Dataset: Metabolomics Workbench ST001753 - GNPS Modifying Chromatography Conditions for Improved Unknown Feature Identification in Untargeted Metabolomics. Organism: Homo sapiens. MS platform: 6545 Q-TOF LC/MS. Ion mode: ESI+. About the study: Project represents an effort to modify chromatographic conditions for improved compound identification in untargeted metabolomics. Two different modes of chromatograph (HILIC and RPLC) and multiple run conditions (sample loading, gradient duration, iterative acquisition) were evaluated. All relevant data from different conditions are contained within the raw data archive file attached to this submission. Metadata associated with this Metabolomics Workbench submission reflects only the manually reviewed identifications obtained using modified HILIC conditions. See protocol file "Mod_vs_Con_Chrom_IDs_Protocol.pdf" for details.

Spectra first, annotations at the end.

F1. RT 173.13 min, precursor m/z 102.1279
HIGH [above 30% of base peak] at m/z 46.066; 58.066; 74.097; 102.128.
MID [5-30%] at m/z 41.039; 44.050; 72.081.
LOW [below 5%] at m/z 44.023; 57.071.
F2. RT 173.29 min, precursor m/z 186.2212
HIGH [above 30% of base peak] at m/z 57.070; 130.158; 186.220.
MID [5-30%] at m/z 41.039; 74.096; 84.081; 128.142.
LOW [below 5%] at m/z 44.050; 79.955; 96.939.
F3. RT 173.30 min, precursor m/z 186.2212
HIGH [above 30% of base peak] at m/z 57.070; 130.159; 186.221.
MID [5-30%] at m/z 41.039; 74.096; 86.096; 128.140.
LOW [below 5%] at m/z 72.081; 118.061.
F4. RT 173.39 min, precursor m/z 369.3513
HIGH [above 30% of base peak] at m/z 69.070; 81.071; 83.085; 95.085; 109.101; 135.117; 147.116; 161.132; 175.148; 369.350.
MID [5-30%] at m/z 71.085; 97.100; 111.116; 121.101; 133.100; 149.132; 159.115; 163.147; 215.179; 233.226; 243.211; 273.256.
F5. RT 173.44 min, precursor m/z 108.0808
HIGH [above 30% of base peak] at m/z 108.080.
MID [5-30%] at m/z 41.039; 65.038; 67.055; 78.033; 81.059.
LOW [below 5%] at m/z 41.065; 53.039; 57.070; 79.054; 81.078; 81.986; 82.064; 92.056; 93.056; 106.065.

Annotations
F1 (102.1279): Composition C6H16N+; not identified further. Likely class: Organonitrogen compounds.
Fragment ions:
  41.039 = C3H5+ (C3H11N lost)
  44.050 = C2H6N+ (C4H10 lost)
  46.066 = C2H8N+ (C4H8 lost)
  58.066 = C3H8N+ (C3H8 lost)
  72.081 = C4H10N+ (C2H6 lost)
  74.097 = C4H12N+ (C2H4 lost)
  102.128 = C6H16N+ (precursor)
F2 (186.2212): Composition C12H28N+; not identified further. Likely class: Organonitrogen compounds. Confidence 1.00.
Fragment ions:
  41.039 = C3H5+
  44.050 = C2H6N+
  57.070 = C4H9+
  74.096 = C4H12N+
  130.158 = C8H20N+ (C4H8 lost)
  186.220 = C12H28N+ (precursor)
F3 (186.2212): Composition C12H28N+; not identified further. Likely class: Organonitrogen compounds.
Fragment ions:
  41.039 = C3H5+
  57.070 = C4H9+
  74.096 = C4H12N+
  86.096 = C5H12N+
  130.159 = C8H20N+ (C4H8 lost)
  186.221 = C12H28N+ (precursor)
F4 (369.3513): Composition C27H45+; not identified further. Likely class: Steroids and steroid derivatives.
Fragment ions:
  69.070 = C5H9+
  71.085 = C5H11+
  83.085 = C6H11+
  95.085 = C7H11+
  109.101 = C8H13+
  111.116 = C8H15+
  121.101 = C9H13+
  133.100 = C10H13+
  135.117 = C10H15+
  147.116 = C11H15+
  149.132 = C11H17+
  161.132 = C12H17+
  175.148 = C13H19+
  215.179 = C16H23+
  233.226 = C17H29+
  243.211 = C18H27+
  273.256 = C20H33+ (C7H12 lost)
  369.350 = C27H45+ (precursor)
F5 (108.0808): Composition C7H10N+; not identified further. Likely class: Pyridines and derivatives. Confidence 1.00.
Fragment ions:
  41.039 = C3H5+ (C4H5N lost)
  53.039 = C4H5+ (C3H5N lost)
  65.038 = C5H5+ (C2H5N lost)
  67.055 = C5H7+ (C2H3N lost)
  78.033 = C5H4N+ (C2H6 lost)
  79.054 = C6H7+ (CH3N lost)
  82.064 = C5H8N+ (C2H2 lost)
  93.056 = C6H7N+•
  108.080 = C7H10N+ (precursor)
